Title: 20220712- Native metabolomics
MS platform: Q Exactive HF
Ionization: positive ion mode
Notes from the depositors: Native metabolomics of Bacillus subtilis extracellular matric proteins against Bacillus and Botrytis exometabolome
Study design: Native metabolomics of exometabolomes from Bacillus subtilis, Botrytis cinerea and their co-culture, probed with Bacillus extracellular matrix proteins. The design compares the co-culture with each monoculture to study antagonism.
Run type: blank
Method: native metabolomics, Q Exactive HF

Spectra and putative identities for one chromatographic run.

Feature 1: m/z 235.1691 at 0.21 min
57.071	36	C4H9+
111.853	4
132.997	5
163.195	5
179.107	38	C11H15O2+ (loss of C4H8)
225.918	7
235.169	100	C15H23O2+ precursor
Identity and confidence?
Ion C15H23O2+, likely [M+H]+ of C15H22O2; structure open. (p = 0.97).
Structure candidates for C15H22O2 [M+H]+, most likely first: 3,5-Ditert-butyl-4-hydroxybenzaldehyde, CC(C)(C)c1cc(C=O)cc(C(C)(C)C)c1O (0.46); 3,5-Di-tert-butylsalicylaldehyde, CC(C)(C)c1cc(C=O)c(O)c(C(C)(C)C)c1 (0.03); other (0.51)

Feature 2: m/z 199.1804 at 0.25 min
55.055	2
69.070	2
72.045	6	C3H6NO+
74.097	100	C4H12N+
83.086	7	C6H11+
100.076	30	C5H10NO+ (loss of C6H13N)
117.102	3
199.180	25	C11H23N2O+ precursor
Which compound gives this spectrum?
Ion C11H23N2O+, likely [M+H]+ of C11H22N2O; structure open. (p = 0.96).
Structure candidates for C11H22N2O [M+H]+, most likely first: 3-cyclohexyl-1,1-diethylurea, CCN(CC)C(=O)NC1CCCCC1 (0.20); other (0.80)

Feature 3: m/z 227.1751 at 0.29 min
58.066	9	C3H8N+
70.066	8	C4H8N+
72.045	7	C3H6NO+
72.081	7	C4H10N+
86.097	100	C5H12N+
97.076	9	C5H9N2+
98.097	7	C6H12N+
100.076	8	C5H10NO+
111.092	6	C6H11N2+
114.091	16	C6H12NO+
154.159	15	C10H20N+ (loss of C2H3NO2)
182.154	25	C11H20NO+ (loss of CH3NO)
199.180	8	C11H23N2O+ (loss of CO)
227.174	33	C12H23N2O2+ precursor
Which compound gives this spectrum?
The ion is C12H23N2O2+. (p = 0.99)

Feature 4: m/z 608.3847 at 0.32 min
87.045	13	C4H7O2+
89.060	100	C4H9O2+ (piece *CCOCCO)
131.070	4
133.086	40	C6H13O3+ (piece *CCOCCOCCO)
177.112	6	C8H17O4+ (piece *CCOCCOCCOCCO)
What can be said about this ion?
Best structure, with high confidence: HO-PEG13-OH, OCCOCCOCCOCCOCCOCCOCCOCCOCCOCCOCCOCCOCCO (C26H54O14, [M+NH4]+). (p = 0.97).
Structure candidates for C26H54O14 [M+NH4]+, most likely first: HO-PEG13-OH, OCCOCCOCCOCCOCCOCCOCCOCCOCCOCCOCCOCCOCCO (0.97); other (0.03)

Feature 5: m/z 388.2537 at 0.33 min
73.058	4
89.060	100	C4H9O2+
133.086	45	C6H13O3+
157.207	5
177.112	9	C8H17O4+
179.133	5
303.309	5
303.342	5
What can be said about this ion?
[M+NH4]+ of C16H34O9: Octaethylene glycol, OCCOCCOCCOCCOCCOCCOCCOCCO, or an isomer much like it. Likely class: Organooxygen compounds. (p = 0.92).
Structure candidates for C16H34O9 [M+NH4]+, most likely first: Octaethylene glycol, OCCOCCOCCOCCOCCOCCOCCOCCO (0.45); other (0.55)

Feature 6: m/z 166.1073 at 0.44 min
56.050	7	C3H6N+
58.066	8	C3H8N+
60.045	2
74.061	11	C3H8NO+ (loss of C3H8O3)
110.025	2
118.086	87	C5H12NO2+ (loss of CH4O2)
122.081	4	C4H12NO3+ (loss of C2H4O)
142.966	2
166.107	100	C6H16NO4+ precursor
What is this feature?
The ion is C6H16NO4+. (p = 0.93).
Structure candidates for C6H15NO4 [M+H]+, most likely first: 2-hydroxy-N,N-bis(2-hydroxyethyl)ethanamine oxide, [O-][N+](CCO)(CCO)CCO (0.27); other (0.73)

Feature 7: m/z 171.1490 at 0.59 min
55.055	10	C4H7+
72.045	91	C3H6NO+ (loss of C6H13N)
83.086	23	C6H11+ (loss of C3H8N2O)
88.952	3
89.071	100	C3H9N2O+ (loss of C6H10)
171.149	92	C9H19N2O+ precursor
Identity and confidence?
Ion C9H19N2O+, likely [M+H]+ of C9H18N2O; structure open. (p = 0.90).
Structure candidates for C9H18N2O [M+H]+, most likely first: 3-Cyclohexyl-1,1-dimethylurea, CN(C)C(=O)NC1CCCCC1 (0.28); other (0.72)

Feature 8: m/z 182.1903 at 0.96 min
55.055	4	C4H7+
66.093	2
83.086	19	C6H11+ (loss of C6H13N)
97.065	3
100.112	21	C6H14N+ (loss of C6H10)
116.966	4
130.982	5
159.013	18
182.190	100	C12H24N+ precursor
Best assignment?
The ion is C12H24N+. (p = 0.94)

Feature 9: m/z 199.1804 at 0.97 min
72.045	5	C3H6NO+
74.097	100	C4H12N+
83.086	5	C6H11+
100.076	28	C5H10NO+ (loss of C6H13N)
117.102	2
199.180	21	C11H23N2O+ precursor
Annotation?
Ion C11H23N2O+, likely [M+H]+ of C11H22N2O; structure open. Likely class: Organic carbonic acids and derivatives. (p = 0.96).
Structure candidates for C11H22N2O [M+H]+, most likely first: 3-cyclohexyl-1,1-diethylurea, CCN(CC)C(=O)NC1CCCCC1 (0.20); other (0.80)

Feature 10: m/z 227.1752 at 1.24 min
72.045	10	C3H6NO+
86.097	100	C5H12N+
100.076	3
114.092	16	C6H12NO+
154.159	14	C10H20N+ (loss of C2H3NO2)
182.154	22	C11H20NO+ (loss of CH3NO)
199.180	8	C11H23N2O+ (loss of CO)
203.939	4
227.176	27	C12H23N2O2+ precursor
What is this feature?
The ion is C12H23N2O2+. (p = 1.00)

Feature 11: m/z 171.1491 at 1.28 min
55.055	8	C4H7+
70.942	2
72.045	90	C3H6NO+ (loss of C6H13N)
83.086	23	C6H11+ (loss of C3H8N2O)
89.071	100	C3H9N2O+ (loss of C6H10)
146.995	4
171.149	84	C9H19N2O+ precursor
Identity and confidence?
Ion C9H19N2O+, likely [M+H]+ of C9H18N2O; structure open. (p = 0.90).
Structure candidates for C9H18N2O [M+H]+, most likely first: 3-Cyclohexyl-1,1-dimethylurea, CN(C)C(=O)NC1CCCCC1 (0.28); other (0.72)

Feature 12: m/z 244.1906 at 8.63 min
69.070	13	C5H9+
81.071	29	C6H9+
83.086	30	C6H11+
93.070	10	C7H9+
95.086	17	C7H11+
97.101	17	C7H13+
107.085	24	C8H11+
121.100	11	C9H13+
163.148	34	C12H19+ (loss of CH7NO3)
180.174	60	C12H22N+ (loss of CH2O2 + H2O)
181.158	14	C12H21O+ (loss of CH5NO2)
198.185	20	C12H24NO+ (loss of CH2O2)
220.939	23
226.180	100	C13H24NO2+ (loss of H2O)
Which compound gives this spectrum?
Ion C13H26NO3+, likely [M+H]+ of C13H25NO3; structure open. Likely class: Fatty Acyls. (p = 0.96).
Structure candidates for C13H25NO3 [M+H]+, most likely first: 13-amino-13-oxotridecanoic acid, NC(=O)CCCCCCCCCCCC(=O)O (in silico) (0.21); other (0.79)

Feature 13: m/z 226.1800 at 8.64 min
55.055	28	C4H7+
57.071	26	C4H9+
67.055	25	C5H7+
69.070	38	C5H9+
81.070	63	C6H9+
83.086	74	C6H11+
93.070	25	C7H9+
95.086	55	C7H11+
97.102	43	C7H13+
107.086	35	C8H11+
121.101	36	C9H13+
163.148	55	C12H19+ (loss of CH5NO2)
180.175	100	C12H22N+ (loss of CH2O2)
226.180	76	C13H24NO2+ precursor
Best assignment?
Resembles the [M+H-H2O]+ spectrum of FA 13:1;O2 (m/z 227.1642); the precursor differs by +HN -O. That gives C13H24NO2+. Reads as O replaced by NH (such as acid to amide). The formula is firmer than the structure. May be an in-source fragment of 12.

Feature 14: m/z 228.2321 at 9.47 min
55.055	6	C4H7+
57.070	4	C4H9+
67.055	10	C5H7+
69.071	7	C5H9+
81.070	13	C6H9+
83.086	12	C6H11+
95.086	31	C7H11+
97.101	6	C7H13+
109.101	15	C8H13+
116.107	3	C6H14NO+
133.101	5
175.148	11
193.159	3
228.232	100	C14H30NO+ precursor
Which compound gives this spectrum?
The ion is C14H30NO+. (p = 1.00)

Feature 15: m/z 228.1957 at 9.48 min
55.055	21	C4H7+
57.070	9	C4H9+
67.055	37	C5H7+
69.070	23	C5H9+
71.050	9	C4H7O+
81.070	39	C6H9+
83.086	35	C6H11+
95.086	100	C7H11+
97.102	23	C7H13+
109.101	57	C8H13+
123.117	9	C9H15+
133.101	16	C10H13+ (loss of C3H13NO2)
175.148	31	C13H19+ (loss of 2 H2O + NH3)
193.159	10	C13H21O+ (loss of H2O + NH3)
What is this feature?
The ion is C13H26NO2+. (p = 1.00)

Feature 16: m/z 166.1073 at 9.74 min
56.050	10	C3H6N+
58.066	5	C3H8N+
74.061	9	C3H8NO+ (loss of C3H8O3)
118.086	89	C5H12NO2+ (loss of CH4O2)
122.081	6	C4H12NO3+ (loss of C2H4O)
166.107	100	C6H16NO4+ precursor
What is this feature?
The ion is C6H16NO4+. (p = 1.00)

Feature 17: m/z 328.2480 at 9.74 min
56.088	6
57.070	11	C4H9+
73.029	8	C3H5O2+
74.097	100	C4H12N+
89.060	20
113.883	6
133.086	10
Best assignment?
The ion is C18H34NO4+. (p = 0.95)

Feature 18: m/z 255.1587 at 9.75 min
57.071	20	C4H9+
95.086	7	C7H11+
109.101	30	C8H13+
111.081	5	C7H11O+
125.097	6	C8H13O+
135.081	7	C9H11O+
137.096	11	C9H13O+
139.075	18	C8H11O2+
149.132	19	C11H17+
151.148	19	C11H19+
167.143	15	C11H19O+ (loss of C3H4O3)
191.143	8	C13H19O+ (loss of CH2O2 + H2O)
193.159	5	C13H21O+ (loss of CH2O3)
195.138	100	C12H19O2+ (loss of C2H4O2)
What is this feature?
Ion C14H23O4+, likely [M+H]+ of C14H22O4; structure open. (p = 0.90)

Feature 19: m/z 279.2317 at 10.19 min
57.070	38	C4H9+
67.055	75	C5H7+
69.070	30	C5H9+
81.070	100	C6H9+
85.102	38	C6H13+
93.070	27	C7H9+
95.086	83	C7H11+
107.086	20	C8H11+
109.101	33	C8H13+
113.096	34	C7H13O+
121.101	23	C9H13+
123.117	21	C9H15+
133.102	23	C10H13+
279.231	33	C18H31O2+ precursor
Which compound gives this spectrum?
The ion is C18H31O2+. (p = 1.00)

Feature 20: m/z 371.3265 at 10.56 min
57.071	4
63.991	2
71.086	3
73.047	5
85.101	2
89.060	18
91.058	15
133.086	6
211.206	2
248.044	2
268.230	3
268.263	100	C17H34NO+
285.010	8
Which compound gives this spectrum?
The ion is C21H43N2O3+. (p = 1.00)

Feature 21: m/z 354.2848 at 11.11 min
57.071	5	C4H9+
59.050	31	C3H7O+
71.051	3
87.044	15	C4H7O2+
101.096	6	C6H13O+
103.076	100	C5H11O2+
163.133	3
225.745	5
333.934	3
Identity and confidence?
Ion C17H40NO6+, likely [M+NH4]+ of C17H36O6; structure open. (p = 0.94).
Structure candidates for C17H36O6 [M+NH4]+, most likely first: CCCCOCCOCCOCOCCOCCOCCCC (0.42); other (0.58)

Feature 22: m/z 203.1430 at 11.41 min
69.071	61	C5H9+
95.050	39	C6H7O+
97.065	24	C6H9O+
105.070	27	C8H9+ (loss of C6H10O)
107.086	25	C8H11+ (loss of C6H8O)
119.086	38	C9H11+ (loss of C5H8O)
133.101	22	C10H13+ (loss of C4H6O)
143.085	34	C11H11+ (loss of C3H8O)
145.101	27	C11H13+ (loss of C3H6O)
157.101	57	C12H13+ (loss of C2H6O)
159.117	40	C12H15+ (loss of C2H4O)
170.110	21	C13H14+•
185.132	35	C14H17+ (loss of H2O)
203.143	100	C14H19O+ precursor
Identity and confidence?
The ion is C14H19O+. (p = 1.00)

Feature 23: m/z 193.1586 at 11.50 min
69.070	24	C5H9+
81.070	23	C6H9+
83.086	25	C6H11+
93.070	25	C7H9+
95.086	49	C7H11+ (loss of C6H10O)
107.086	43	C8H11+ (loss of C5H10O)
109.102	50	C8H13+ (loss of C5H8O)
119.086	32	C9H11+ (loss of C4H10O)
123.080	19	C8H11O+ (loss of C5H10)
133.101	22	C10H13+ (loss of C3H8O)
135.117	43	C10H15+ (loss of C3H6O)
137.096	100	C9H13O+ (loss of C4H8)
175.148	23	C13H19+ (loss of H2O)
193.159	88	C13H21O+ precursor
Which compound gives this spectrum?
Ion C13H21O+, likely [M+H]+ of C13H20O; structure open. (p = 0.80).
Structure candidates for C13H20O [M+H]+, most likely first: beta-ionone, CC(=O)C=CC1=C(C)CCCC1(C)C (0.29); 2-methyl-3-(2,6,6-trimethylcyclohex-2-en-1-yl)prop-2-enal, CC(C=O)=CC1C(C)=CCCC1(C)C (0.04); 3a,6-dimethyl-6a-propan-2-yl-3,4-dihydro-1H-pentalen-2-one, CC1=CCC2(C)CC(=O)CC12C(C)C (0.04); CC(C)=C1CCC2(C)CC(=O)CC12C (0.03); other (0.60)

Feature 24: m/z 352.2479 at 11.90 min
57.070	13	C4H9+
74.097	100	C4H12N+
81.955	3
160.195	3
303.326	3
319.000	3
What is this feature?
The ion is C20H34NO4+. (p = 0.91)

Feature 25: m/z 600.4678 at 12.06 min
57.071	32	C4H9+
58.942	5
69.071	6
71.086	36	C5H11+
73.066	5	C4H9O+
85.102	21	C6H13+
87.045	7
89.060	100	C4H9O2+
133.086	51	C6H13O3+
169.195	6
177.111	9
225.046	8
333.790	5
Best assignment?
Level 2: Polidocanol | C30H62O10 | [M+NH4]+ | CCCCCCCCCCCCOCCOCCOCCOCCOCCOCCOCCOCCOCCO Branching and double-bond position are not determined by this spectrum.

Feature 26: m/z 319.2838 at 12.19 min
57.071	45	C4H9+
71.086	36	C5H11+
81.070	4
85.102	16	C6H13+
89.060	100
133.086	8
151.096	9	C6H15O4+
178.095	3
225.759	4
Best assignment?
[M+H]+ of Triethylene Glycol Monododecyl Ether (C18H38O4); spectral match. CCCCCCCCCCCCOCCOCCOCCO Chain, branch and double-bond positions are not determined.

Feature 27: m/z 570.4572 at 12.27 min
57.070	3
71.086	2
74.097	3
87.044	6	C4H7O2+
89.060	100	C4H9O2+
133.086	50	C6H13O3+
177.113	14	C8H17O4+
218.811	11
234.809	2
245.925	2
254.144	3
303.327	4
371.228	4	C16H35O9+
473.007	3
Annotation?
Ion C29H64NO9+, likely [M+NH4]+ of C29H60O9; structure open. Likely class: Organooxygen compounds. (p = 0.94).
Structure candidates for C29H60O9 [M+NH4]+, most likely first: CCCCCCCCCCCC(C)OCCOCCOCCOCCOCCOCCOCCOCCO (0.26); CCCCCCCCCCCCCOCCOCCOCCOCCOCCOCCOCCOCCO (0.14); CCCCCCCCCCC(CC)OCCOCCOCCOCCOCCOCCOCCOCCO (in silico) (0.04); CCCCCCC(CCCCCC)OCCOCCOCCOCCOCCOCCOCCOCCO (in silico) (0.03); other (0.53)

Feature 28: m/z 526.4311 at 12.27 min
87.044	6	C4H7O2+
89.060	100
133.086	57
177.112	14
200.053	5
220.751	19
327.200	9
503.038	6
What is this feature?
Ion C27H60NO8+, likely [M+NH4]+ of C27H56O8; structure open. Likely class: Organooxygen compounds. (p = 0.96).
Structure candidates for C27H56O8 [M+NH4]+, most likely first: CCCCCCCCCCCCCOCCOCCOCCOCCOCCOCCOCCO (0.19); CCCCCCCCCCCC(C)OCCOCCOCCOCCOCCOCCOCCO (in silico) (0.10); other (0.71)

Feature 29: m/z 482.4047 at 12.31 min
89.060	100
133.086	47
151.097	2
177.112	11
195.059	3
195.123	3
219.954	9
221.083	2
222.103	2
283.176	12	C12H27O7+
303.323	3
442.757	2
What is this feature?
Ion C25H56NO7+, likely [M+NH4]+ of C25H52O7; structure open. (p = 0.91).
Structure candidates for C25H52O7 [M+NH4]+, most likely first: CCCCCCCCCCCCCOCCOCCOCCOCCOCCOCCO (0.28); CCCCCCCCCCCC(C)OCCOCCOCCOCCOCCOCCO (in silico) (0.06); other (0.66)

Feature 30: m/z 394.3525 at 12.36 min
74.097	6
89.060	100
107.070	6	C4H11O3+
119.857	4
133.086	38
151.096	5	C6H15O4+
195.123	41	C8H19O5+
394.347	7
Annotation?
Ion C21H48NO5+, likely [M+NH4]+ of C21H44O5; structure open. (p = 0.97).
Structure candidates for C21H44O5 [M+NH4]+, most likely first: 2-[2-[2-(2-tridecoxyethoxy)ethoxy]ethoxy]ethanol, CCCCCCCCCCCCCOCCOCCOCCOCCO (0.13); 2-[2-[2-(2-tridecan-7-yloxyethoxy)ethoxy]ethoxy]ethanol, CCCCCCC(CCCCCC)OCCOCCOCCOCCO (0.06); CCCCCCCCCCCC(C)OCCOCCOCCOCCO (in silico) (0.04); other (0.77)

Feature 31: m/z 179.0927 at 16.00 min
59.050	2
68.050	7	C4H6N+
69.045	2
95.061	32	C5H7N2+ (loss of C3H4N2O)
110.072	3
120.056	5	C6H6N3+ (loss of C2H5NO)
137.082	100	C6H9N4+ (loss of C2H2O)
161.082	2
161.096	2
179.092	10	C8H11N4O+ precursor
Best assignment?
The ion is C8H11N4O+. (p = 1.00)

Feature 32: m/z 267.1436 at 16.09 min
73.029	100	C3H5O2+
73.047	22
89.060	89	C4H9O2+
91.058	50
133.085	15	C6H13O3+
163.937	11
229.001	15
Annotation?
Ion C11H23O7+, likely [M+H]+ of C11H22O7; structure open. (p = 0.95).
Structure candidates for C11H22O7 [M+H]+, most likely first: O=COCCOCCOCCOCCOCCO (in silico) (0.23); other (0.77)

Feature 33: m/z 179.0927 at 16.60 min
55.918	2
59.050	5	C3H7O+
68.050	6	C4H6N+
95.061	28	C5H7N2+ (loss of C3H4N2O)
120.056	5	C6H6N3+ (loss of C2H5NO)
137.082	100	C6H9N4+ (loss of C2H2O)
138.885	3
179.093	12	C8H11N4O+ precursor
Best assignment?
Ion C8H11N4O+, likely [M+H]+ of C8H10N4O; structure open. (p = 0.91)

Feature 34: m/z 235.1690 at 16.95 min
57.071	48	C4H9+
144.178	7
179.107	42	C11H15O2+ (loss of C4H8)
224.985	7
235.169	100	C15H23O2+ precursor
What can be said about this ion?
Ion C15H23O2+, likely [M+H]+ of C15H22O2; structure open. (p = 0.93).
Structure candidates for C15H22O2 [M+H]+, most likely first: 3,5-Ditert-butyl-4-hydroxybenzaldehyde, CC(C)(C)c1cc(C=O)cc(C(C)(C)C)c1O (0.44); 3,5-Di-tert-butylsalicylaldehyde, CC(C)(C)c1cc(C=O)c(O)c(C(C)(C)C)c1 (0.07); other (0.49)
